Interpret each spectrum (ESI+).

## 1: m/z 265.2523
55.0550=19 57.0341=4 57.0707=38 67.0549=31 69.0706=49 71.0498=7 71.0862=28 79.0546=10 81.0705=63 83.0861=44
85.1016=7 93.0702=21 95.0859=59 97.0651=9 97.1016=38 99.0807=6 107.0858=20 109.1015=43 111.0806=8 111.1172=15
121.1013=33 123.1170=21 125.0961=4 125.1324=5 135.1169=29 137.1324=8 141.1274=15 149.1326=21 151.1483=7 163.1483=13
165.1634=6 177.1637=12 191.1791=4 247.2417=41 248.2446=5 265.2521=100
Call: Likely formula C18H34O2 ([M+H-H2O]+, ion C18H33O+). Likely class: Fatty Acyls. Retention 6.9 min.
Fragment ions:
  55.0550 C4H7+
  57.0341 C3H5O+
  57.0707 C4H9+
  67.0549 C5H7+
  69.0706 C5H9+
  71.0498 C4H7O+
  71.0862 C5H11+
  79.0546 C6H7+
  81.0705 C6H9+
  83.0861 C6H11+
  85.1016 C6H13+
  93.0702 C7H9+
  95.0859 C7H11+
  97.0651 C6H9O+
  97.1016 C7H13+
  99.0807 C6H11O+
  107.0858 C8H11+
  109.1015 C8H13+
  111.0806 C7H11O+
  111.1172 C8H15+
  121.1013 C9H13+
  123.1170 C9H15+
  125.0961 C8H13O+
  125.1324 C9H17+
  135.1169 C10H15+
  137.1324 C10H17+
  141.1274 C9H17O+
  149.1326 C11H17+
  151.1483 C11H19+
  163.1483 C12H19+
  165.1634 C12H21+
  177.1637 C13H21+ (loss of C5H12O)
  191.1791 C14H23+ (loss of C4H10O)
  247.2417 C18H31+ (loss of H2O)
  265.2521 C18H33O+ (precursor)

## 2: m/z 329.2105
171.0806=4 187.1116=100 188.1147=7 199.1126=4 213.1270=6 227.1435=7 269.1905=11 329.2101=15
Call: Likely formula C21H28O3 ([M+H]+, ion C21H29O3+). Likely class: Prenol lipids. Retention 7.0 min.
Fragment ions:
  171.0806 C12H11O+
  187.1116 C13H15O+
  199.1126 C14H15O+
  213.1270 C15H17O+
  227.1435 C16H19O+
  269.1905 C19H25O+ (loss of C2H4O2)
  329.2101 C21H29O3+ (precursor)
Possible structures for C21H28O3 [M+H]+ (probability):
  methyl 7-oxodehydroabietate, COC(=O)C1(C)CCCC2(C)c3ccc(C(C)C)cc3C(=O)CC12, p=0.49
  COC(=O)C1(C)CCCC2(C)c3cc(O)c(C(C)C)cc3C=CC12, p=0.10
  C=C(C)c1cc(O)cc2c1CCC1C(C)(C(=O)OC)CCCC21C, p=0.08
  none of these, p=0.33

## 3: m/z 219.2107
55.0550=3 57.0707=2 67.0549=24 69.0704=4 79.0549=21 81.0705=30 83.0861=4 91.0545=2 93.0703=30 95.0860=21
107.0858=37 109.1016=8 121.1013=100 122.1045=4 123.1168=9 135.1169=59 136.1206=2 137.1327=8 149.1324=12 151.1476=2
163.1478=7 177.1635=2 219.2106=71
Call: The ion is C16H27+. Retention 7.1 min.
Fragment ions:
  67.0549 C5H7+
  69.0704 C5H9+
  79.0549 C6H7+
  81.0705 C6H9+
  83.0861 C6H11+
  93.0703 C7H9+
  95.0860 C7H11+
  107.0858 C8H11+
  109.1016 C8H13+
  121.1013 C9H13+ (loss of C7H14)
  123.1168 C9H15+ (loss of C7H12)
  135.1169 C10H15+ (loss of C6H12)
  137.1327 C10H17+ (loss of C6H10)
  149.1324 C11H17+ (loss of C5H10)
  163.1478 C12H19+ (loss of C4H8)
  219.2106 C16H27+ (precursor)

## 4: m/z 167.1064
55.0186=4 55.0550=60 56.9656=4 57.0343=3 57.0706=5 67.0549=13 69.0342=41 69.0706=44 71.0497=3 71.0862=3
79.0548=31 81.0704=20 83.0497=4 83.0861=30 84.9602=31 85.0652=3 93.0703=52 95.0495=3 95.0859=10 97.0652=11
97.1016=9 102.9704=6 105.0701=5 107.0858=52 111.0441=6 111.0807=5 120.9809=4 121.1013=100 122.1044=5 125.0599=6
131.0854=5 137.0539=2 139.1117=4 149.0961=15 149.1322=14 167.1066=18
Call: Likely formula C10H14O2 ([M+H]+, ion C10H15O2+). Retention 7.1 min.
Fragment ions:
  55.0550 C4H7+
  57.0706 C4H9+
  67.0549 C5H7+
  69.0342 C4H5O+ (loss of C6H10O)
  69.0706 C5H9+ (loss of C5H6O2)
  79.0548 C6H7+ (loss of C4H8O2)
  81.0704 C6H9+ (loss of C4H6O2)
  83.0497 C5H7O+ (loss of C5H8O)
  83.0861 C6H11+ (loss of C4H4O2)
  93.0703 C7H9+ (loss of C3H6O2)
  95.0859 C7H11+ (loss of C3H4O2)
  97.0652 C6H9O+ (loss of C4H6O)
  97.1016 C7H13+ (loss of C3H2O2)
  105.0701 C8H9+ (loss of C2H6O2)
  107.0858 C8H11+ (loss of C2H4O2)
  111.0441 C6H7O2+ (loss of C4H8)
  111.0807 C7H11O+ (loss of C3H4O)
  121.1013 C9H13+ (loss of CH2O2)
  125.0599 C7H9O2+ (loss of C3H6)
  131.0854 C10H11+ (loss of 2 H2O)
  149.0961 C10H13O+ (loss of H2O)
  167.1066 C10H15O2+ (precursor)
Possible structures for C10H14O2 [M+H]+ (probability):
  Nepetalactone, CC1=COC(=O)C2C(C)CCC12, p=0.07
  3-propan-2-ylidene-5-prop-1-en-2-yloxolan-2-one, C=C(C)C1CC(=C(C)C)C(=O)O1, p=0.07
  Mintlactone, CC1=C2CCC(C)CC2OC1=O, p=0.04
  2,4-dimethyl-3-(2-methylprop-1-enyl)-2H-furan-5-one, CC(C)=CC1=C(C)C(=O)OC1C, p=0.04
  none of these, p=0.78

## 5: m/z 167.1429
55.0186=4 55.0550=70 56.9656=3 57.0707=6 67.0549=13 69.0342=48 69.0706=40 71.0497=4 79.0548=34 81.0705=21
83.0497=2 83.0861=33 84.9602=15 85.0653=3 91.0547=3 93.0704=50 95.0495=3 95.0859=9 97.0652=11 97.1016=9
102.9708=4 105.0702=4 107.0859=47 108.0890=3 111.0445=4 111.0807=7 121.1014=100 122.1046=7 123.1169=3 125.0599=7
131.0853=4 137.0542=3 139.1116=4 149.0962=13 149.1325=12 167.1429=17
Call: The ion is C11H19O+. Retention 7.1 min.
Fragment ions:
  55.0186 C3H3O+
  55.0550 C4H7+
  57.0707 C4H9+
  67.0549 C5H7+
  69.0342 C4H5O+ (loss of C7H14)
  69.0706 C5H9+ (loss of C6H10O)
  79.0548 C6H7+ (loss of C5H12O)
  81.0705 C6H9+ (loss of C5H10O)
  83.0861 C6H11+ (loss of C5H8O)
  93.0704 C7H9+ (loss of C4H10O)
  95.0859 C7H11+ (loss of C4H8O)
  97.0652 C6H9O+ (loss of C5H10)
  97.1016 C7H13+ (loss of C4H6O)
  107.0859 C8H11+ (loss of C3H8O)
  111.0807 C7H11O+ (loss of C4H8)
  121.1014 C9H13+ (loss of C2H6O)
  139.1116 C9H15O+ (loss of C2H4)
  149.1325 C11H17+ (loss of H2O)
  167.1429 C11H19O+ (precursor)

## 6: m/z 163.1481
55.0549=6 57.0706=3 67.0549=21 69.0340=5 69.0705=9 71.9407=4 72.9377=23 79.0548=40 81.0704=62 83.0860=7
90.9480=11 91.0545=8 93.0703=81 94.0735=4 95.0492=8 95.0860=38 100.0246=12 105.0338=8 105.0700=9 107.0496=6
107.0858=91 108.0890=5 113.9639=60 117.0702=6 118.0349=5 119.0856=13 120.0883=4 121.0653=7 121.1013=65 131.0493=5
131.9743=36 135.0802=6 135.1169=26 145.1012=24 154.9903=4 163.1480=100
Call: The ion is C12H19+. Retention 7.2 min.
Fragment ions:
  55.0549 C4H7+
  67.0549 C5H7+ (loss of C7H12)
  69.0705 C5H9+ (loss of C7H10)
  79.0548 C6H7+ (loss of C6H12)
  81.0704 C6H9+ (loss of C6H10)
  83.0860 C6H11+ (loss of C6H8)
  91.0545 C7H7+ (loss of C5H12)
  93.0703 C7H9+ (loss of C5H10)
  95.0860 C7H11+ (loss of C5H8)
  105.0700 C8H9+ (loss of C4H10)
  107.0858 C8H11+ (loss of C4H8)
  119.0856 C9H11+ (loss of C3H8)
  121.1013 C9H13+ (loss of C3H6)
  135.1169 C10H15+ (loss of C2H4)
  163.1480 C12H19+ (precursor)

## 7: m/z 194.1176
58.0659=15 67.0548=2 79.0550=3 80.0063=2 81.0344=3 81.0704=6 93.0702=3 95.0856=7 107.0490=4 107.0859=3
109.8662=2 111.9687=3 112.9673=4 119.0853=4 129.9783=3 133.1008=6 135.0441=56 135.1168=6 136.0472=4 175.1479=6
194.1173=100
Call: The ion is C11H16NO2+. Retention 7.2 min.
Fragment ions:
  58.0659 C3H8N+
  67.0548 C5H7+
  79.0550 C6H7+
  81.0344 C5H5O+
  81.0704 C6H9+
  93.0702 C7H9+
  95.0856 C7H11+ (loss of C4H5NO2)
  107.0490 C7H7O+ (loss of C4H9NO)
  107.0859 C8H11+ (loss of C3H5NO2)
  119.0853 C9H11+ (loss of C2H5NO2)
  133.1008 C10H13+ (loss of CH3NO2)
  135.0441 C8H7O2+ (loss of C3H9N)
  135.1168 C10H15+ (loss of CHNO2)
  194.1173 C11H16NO2+ (precursor)
Possible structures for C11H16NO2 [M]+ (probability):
  (4-carboxyphenyl)methyl-trimethylazanium, C[N+](C)(C)Cc1ccc(C(=O)O)cc1, p=0.30
  none of these, p=0.70

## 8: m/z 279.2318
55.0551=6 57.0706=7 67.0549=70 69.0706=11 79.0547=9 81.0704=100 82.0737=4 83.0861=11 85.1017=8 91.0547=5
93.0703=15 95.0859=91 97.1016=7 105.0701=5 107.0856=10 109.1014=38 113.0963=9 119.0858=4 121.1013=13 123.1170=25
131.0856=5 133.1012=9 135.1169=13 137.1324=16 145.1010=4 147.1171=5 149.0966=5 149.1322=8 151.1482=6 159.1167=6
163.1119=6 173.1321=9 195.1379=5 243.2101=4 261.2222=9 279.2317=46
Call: The ion is C18H31O2+. Retention 7.2 min.
Fragment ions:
  55.0551 C4H7+
  57.0706 C4H9+
  67.0549 C5H7+
  69.0706 C5H9+
  79.0547 C6H7+
  81.0704 C6H9+
  83.0861 C6H11+
  85.1017 C6H13+
  91.0547 C7H7+
  93.0703 C7H9+
  95.0859 C7H11+
  97.1016 C7H13+
  105.0701 C8H9+
  107.0856 C8H11+
  109.1014 C8H13+
  113.0963 C7H13O+
  119.0858 C9H11+
  121.1013 C9H13+
  123.1170 C9H15+
  131.0856 C10H11+
  133.1012 C10H13+
  135.1169 C10H15+
  137.1324 C10H17+
  145.1010 C11H13+
  147.1171 C11H15+
  149.0966 C10H13O+
  149.1322 C11H17+
  151.1482 C11H19+
  163.1119 C11H15O+
  195.1379 C12H19O2+ (loss of C6H12)
  261.2222 C18H29O+ (loss of H2O)
  279.2317 C18H31O2+ (precursor)

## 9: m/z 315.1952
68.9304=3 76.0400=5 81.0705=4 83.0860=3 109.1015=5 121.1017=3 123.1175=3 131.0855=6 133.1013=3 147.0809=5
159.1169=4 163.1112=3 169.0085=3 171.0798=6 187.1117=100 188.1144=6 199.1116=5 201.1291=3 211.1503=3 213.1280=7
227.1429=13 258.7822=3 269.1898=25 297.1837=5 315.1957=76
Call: C20H26O3, [M+H]+: 1,4a-dimethyl-9-oxo-7-propan-2-yl-3,4,10,10a-tetrahydro-2H-phenanthrene-1-carboxylic acid or an isomer (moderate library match). CC(C)c1ccc2c(c1)C(=O)CC1C(C)(C(=O)O)CCCC21C. Retention 7.3 min.
Fragment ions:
  131.0855 C10H11+
  147.0809 C10H11O+
  171.0798 C12H11O+
  187.1117 C13H15O+
  199.1116 C14H15O+
  213.1280 C15H17O+
  227.1429 C16H19O+ (loss of C4H8O2)
  269.1898 C19H25O+ (loss of CH2O2)
  315.1957 C20H27O3+ (precursor)

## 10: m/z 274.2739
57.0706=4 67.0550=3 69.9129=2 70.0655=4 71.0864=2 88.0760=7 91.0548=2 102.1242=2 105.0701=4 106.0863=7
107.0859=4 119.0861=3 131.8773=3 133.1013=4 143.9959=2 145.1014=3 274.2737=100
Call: The ion is C16H36NO2+. Likely class: Fatty Acyls. Retention 7.3 min.
Fragment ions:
  57.0706 C4H9+
  67.0550 C5H7+
  71.0864 C5H11+
  107.0859 C8H11+
  274.2737 C16H36NO2+ (precursor)

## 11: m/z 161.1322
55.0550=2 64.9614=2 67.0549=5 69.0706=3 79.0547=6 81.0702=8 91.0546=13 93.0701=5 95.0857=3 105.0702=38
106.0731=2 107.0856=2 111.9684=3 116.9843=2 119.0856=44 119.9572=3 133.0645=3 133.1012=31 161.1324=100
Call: The ion is C12H17+. Retention 7.4 min.
Fragment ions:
  55.0550 C4H7+
  67.0549 C5H7+ (loss of C7H10)
  69.0706 C5H9+ (loss of C7H8)
  79.0547 C6H7+ (loss of C6H10)
  81.0702 C6H9+ (loss of C6H8)
  91.0546 C7H7+ (loss of C5H10)
  93.0701 C7H9+ (loss of C5H8)
  95.0857 C7H11+ (loss of C5H6)
  105.0702 C8H9+ (loss of C4H8)
  107.0856 C8H11+ (loss of C4H6)
  119.0856 C9H11+ (loss of C3H6)
  133.1012 C10H13+ (loss of C2H4)
  161.1324 C12H17+ (precursor)

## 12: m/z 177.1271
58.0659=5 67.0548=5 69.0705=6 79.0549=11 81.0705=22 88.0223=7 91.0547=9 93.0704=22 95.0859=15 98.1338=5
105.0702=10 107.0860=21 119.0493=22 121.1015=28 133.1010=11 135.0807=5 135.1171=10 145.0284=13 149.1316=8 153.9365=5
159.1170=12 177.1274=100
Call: The ion is C12H17O+. Retention 7.5 min.
Fragment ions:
  67.0548 C5H7+
  69.0705 C5H9+
  79.0549 C6H7+ (loss of C6H10O)
  81.0705 C6H9+ (loss of C6H8O)
  91.0547 C7H7+ (loss of C5H10O)
  93.0704 C7H9+ (loss of C5H8O)
  95.0859 C7H11+ (loss of C5H6O)
  105.0702 C8H9+ (loss of C4H8O)
  107.0860 C8H11+ (loss of C4H6O)
  119.0493 C8H7O+ (loss of C4H10)
  121.1015 C9H13+ (loss of C3H4O)
  133.1010 C10H13+ (loss of C2H4O)
  135.0807 C9H11O+ (loss of C3H6)
  135.1171 C10H15+ (loss of C2H2O)
  159.1170 C12H15+ (loss of H2O)
  177.1274 C12H17O+ (precursor)

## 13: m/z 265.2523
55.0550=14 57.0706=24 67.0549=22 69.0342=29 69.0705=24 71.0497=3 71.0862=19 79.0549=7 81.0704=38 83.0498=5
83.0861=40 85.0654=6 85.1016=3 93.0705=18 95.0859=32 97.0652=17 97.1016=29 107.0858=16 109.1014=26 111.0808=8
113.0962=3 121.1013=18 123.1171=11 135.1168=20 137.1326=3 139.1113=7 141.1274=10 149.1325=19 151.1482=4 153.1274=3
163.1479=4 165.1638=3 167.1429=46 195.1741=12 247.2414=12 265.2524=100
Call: Likely formula C18H34O2 ([M+H-H2O]+, ion C18H33O+). Likely class: Fatty Acyls. Retention 7.5 min.
Fragment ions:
  55.0550 C4H7+
  57.0706 C4H9+
  67.0549 C5H7+
  69.0342 C4H5O+
  69.0705 C5H9+
  71.0497 C4H7O+
  71.0862 C5H11+
  79.0549 C6H7+
  81.0704 C6H9+
  83.0498 C5H7O+
  83.0861 C6H11+
  85.0654 C5H9O+
  85.1016 C6H13+
  93.0705 C7H9+
  95.0859 C7H11+
  97.0652 C6H9O+
  97.1016 C7H13+
  107.0858 C8H11+
  109.1014 C8H13+
  111.0808 C7H11O+
  113.0962 C7H13O+
  121.1013 C9H13+
  123.1171 C9H15+
  135.1168 C10H15+
  137.1326 C10H17+
  139.1113 C9H15O+
  141.1274 C9H17O+
  149.1325 C11H17+
  151.1482 C11H19+
  153.1274 C10H17O+
  163.1479 C12H19+
  165.1638 C12H21+
  167.1429 C11H19O+ (loss of C7H14)
  195.1741 C13H23O+ (loss of C5H10)
  265.2524 C18H33O+ (precursor)

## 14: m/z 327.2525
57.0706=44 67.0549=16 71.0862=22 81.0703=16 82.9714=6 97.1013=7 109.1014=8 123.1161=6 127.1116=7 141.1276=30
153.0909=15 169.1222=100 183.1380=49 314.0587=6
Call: Likely formula C19H34O4 ([M+H]+, ion C19H35O4+). Likely class: Fatty Acyls. Retention 7.5 min.
Fragment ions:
  57.0706 C4H9+
  67.0549 C5H7+
  71.0862 C5H11+
  81.0703 C6H9+
  97.1013 C7H13+
  109.1014 C8H13+
  123.1161 C9H15+
  127.1116 C8H15O+
  141.1276 C9H17O+
  153.0909 C9H13O2+
  169.1222 C10H17O2+
  183.1380 C11H19O2+
Possible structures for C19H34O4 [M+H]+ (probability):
  9,11-dioxononadecanoic acid, CCCCCCCCC(=O)CC(=O)CCCCCCCC(=O)O, p=0.15
  none of these, p=0.85

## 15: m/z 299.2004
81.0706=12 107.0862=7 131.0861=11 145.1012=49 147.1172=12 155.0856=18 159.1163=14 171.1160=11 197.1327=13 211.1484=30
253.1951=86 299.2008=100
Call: The ion is C20H27O2+. Likely class: Prenol lipids. Retention 7.6 min.
Fragment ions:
  81.0706 C6H9+
  107.0862 C8H11+
  131.0861 C10H11+
  145.1012 C11H13+
  147.1172 C11H15+
  155.0856 C12H11+
  159.1163 C12H15+
  197.1327 C15H17+
  211.1484 C16H19+ (loss of C4H8O2)
  253.1951 C19H25+ (loss of CH2O2)
  299.2008 C20H27O2+ (precursor)
Possible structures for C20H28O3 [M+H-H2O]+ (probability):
  CC(C)(O)c1ccc2c(c1)CCC1C(C)(C(=O)O)CCCC21C, p=0.30
  CC(C)c1ccc2c(c1)C(O)CC1C(C)(C(=O)O)CCCC21C, p=0.11
  none of these, p=0.59

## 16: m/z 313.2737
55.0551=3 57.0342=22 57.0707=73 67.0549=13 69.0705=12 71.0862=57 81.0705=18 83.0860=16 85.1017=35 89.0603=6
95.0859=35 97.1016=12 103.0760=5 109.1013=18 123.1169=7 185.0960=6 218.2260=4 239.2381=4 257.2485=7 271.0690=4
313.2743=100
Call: [M+H-H2O]+ of MG 16:0, C19H38O4. Retention 7.6 min.
Fragment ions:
  55.0551 C4H7+
  57.0342 C3H5O+
  57.0707 C4H9+
  67.0549 C5H7+
  69.0705 C5H9+
  71.0862 C5H11+
  81.0705 C6H9+
  83.0860 C6H11+
  85.1017 C6H13+
  95.0859 C7H11+
  97.1016 C7H13+
  103.0760 C5H11O2+
  109.1013 C8H13+
  123.1169 C9H15+
  239.2381 C16H31O+ (loss of C3H6O2)
  257.2485 C16H33O2+ (loss of C3H4O)
  313.2743 C19H37O3+ (precursor)

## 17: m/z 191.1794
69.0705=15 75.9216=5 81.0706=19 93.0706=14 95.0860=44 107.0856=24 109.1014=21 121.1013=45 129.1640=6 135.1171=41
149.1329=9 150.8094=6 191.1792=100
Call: The ion is C14H23+. Retention 7.7 min.
Fragment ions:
  69.0705 C5H9+
  81.0706 C6H9+
  93.0706 C7H9+ (loss of C7H14)
  95.0860 C7H11+ (loss of C7H12)
  107.0856 C8H11+ (loss of C6H12)
  109.1014 C8H13+ (loss of C6H10)
  121.1013 C9H13+ (loss of C5H10)
  135.1171 C10H15+ (loss of C4H8)
  149.1329 C11H17+ (loss of C3H6)
  191.1792 C14H23+ (precursor)

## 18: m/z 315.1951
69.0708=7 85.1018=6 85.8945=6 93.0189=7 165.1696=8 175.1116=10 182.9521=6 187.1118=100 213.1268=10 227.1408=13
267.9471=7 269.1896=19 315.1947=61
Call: Likely formula C20H26O3 ([M+H]+, ion C20H27O3+). Likely class: Prenol lipids. Retention 7.8 min.
Fragment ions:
  69.0708 C5H9+
  85.1018 C6H13+
  175.1116 C12H15O+
  187.1118 C13H15O+
  269.1896 C19H25O+ (loss of CH2O2)
  315.1947 C20H27O3+ (precursor)
Possible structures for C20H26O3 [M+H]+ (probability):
  CC(C)c1ccc2c(c1)C(=O)CC1C(C)(C(=O)O)CCCC21C, p=0.30
  CC(C)c1ccc2c(c1)C(=O)CC1C(C)(OC=O)CCCC21C, p=0.09
  CC(C)c1cc2c(cc1O)C1(C)CCCC3(C)C(=O)OC(C2)C31, p=0.05
  CC(C)c1ccc2c(c1)C(=O)CC1(C)C(C(=O)O)CCCC21C, p=0.04
  none of these, p=0.52

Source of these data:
Mass spectrometer: Q Exactive
Run type: blank
Method: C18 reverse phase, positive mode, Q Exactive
Study: ONR Primary - Stool and Plasma
Accession: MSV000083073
